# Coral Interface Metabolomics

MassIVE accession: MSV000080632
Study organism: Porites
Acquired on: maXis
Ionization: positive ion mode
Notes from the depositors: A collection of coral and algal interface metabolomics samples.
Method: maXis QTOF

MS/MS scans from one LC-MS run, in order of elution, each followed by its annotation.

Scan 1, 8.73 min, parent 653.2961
- 138.908	8
- 148.116	5
- 233.880	6
- 341.277	5
- 433.245	5 [C22H33N4O5+]
- 455.246	8
- 467.308	5
- 471.367	5
- 476.224	6
- 477.372	7
- 479.244	9
- 480.253	10 [C32H34NO3+]
- 485.704	6
- 486.247	5 [C27H36NO7+]
- 507.269	6
- 515.230	5 [C29H31N4O5+]
- 534.254	9
- 551.263	11
- 552.288	6 [C34H38N3O4+]
- 561.260	8 [C32H37N2O7+ (loss of C5H4N2)]
- 562.247	8
- 565.275	18
- 566.289	100
- 566.361	5
- 566.456	5
- 567.290	67
- 567.359	7
- 568.301	9
- 593.280	12
- 594.285	11
- 621.270	28 [C36H37N4O6+ (loss of CH4O)]
- 621.351	5
- 622.265	6
- 623.276	5
- 635.289	7 [C37H39N4O6+ (loss of H2O)]
- 653.300	68 [C37H41N4O7+ (precursor)]
Identity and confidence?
Likely formula C37H40N4O7 ([M+H]+, ion C37H41N4O7+). Class: Tetrapyrroles and derivatives.
Chance of each structure for C37H40N4O7 [M+H]+: C=Cc1c(C)c2cc3nc(c4c5nc(cc6[nH]c(cc1[nH]2)c(C)c6CC)C(C)=C5C(=O)OC4(OC)C(=O)OC)C(CCC(=O)OC)C3C, p=15%; C=Cc1c(C)c2cc3nc(c(C(=O)C(=O)OC)c4nc(cc5[nH]c(cc1[nH]2)c(C)c5CC)C(C)=C4C(=O)OC)C(CCC(=O)OC)C3C (in silico), p=5%; something else, p=80%

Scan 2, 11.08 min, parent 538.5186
- 82.062	3
- 82.076	3
- 95.090	3
- 97.099	3
- 107.977	2
- 110.036	3
- 111.115	3
- 162.049	3
- 177.111	3
- 188.035	3
- 198.859	3
- 206.042	2
- 222.886	2
- 233.021	3
- 239.238	2
- 247.237	3
- 252.266	26
- 252.312	3
- 253.270	3
- 256.266	2
- 262.253	3
- 264.144	2
- 264.237	3
- 264.269	100 [C18H34N+]
- 265.268	13
- 266.273	5
- 271.116	3
- 281.292	3
- 282.279	15 [C18H36NO+]
- 283.284	5
- 284.282	3
- 295.155	2
- 363.198	2
- 387.258	3
- 455.254	2
- 520.510	3
Annotation?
Head-group and chain ions give ceramide: Cer 18:1;O2/16:0, C34H67NO3, [M+H]+.

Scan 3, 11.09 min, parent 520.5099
- 82.943	28
- 104.007	21
- 109.104	34
- 138.904	33
- 151.012	49
- 168.036	25
- 194.084	29
- 198.870	31
- 200.864	26
- 205.007	25
- 208.044	30
- 208.882	22
- 211.094	23
- 211.198	23
- 219.097	33
- 231.061	26
- 232.029	23
- 238.189	26
- 252.271	29
- 255.061	50
- 256.820	24
- 262.254	22 [C18H32N+]
- 264.266	100
- 265.272	24
- 285.848	25
- 291.155	23
- 298.360	26
- 309.023	27
- 315.186	25
- 335.161	32
- 348.896	26
- 377.061	24
- 455.254	28
- 493.282	22
- 518.312	27
- 520.510	27 [C34H66NO2+ (precursor)]
What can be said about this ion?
Head-group and chain ions give ceramide: Cer 18:1;O2/16:0, C34H67NO3, [M+H-H2O]+.
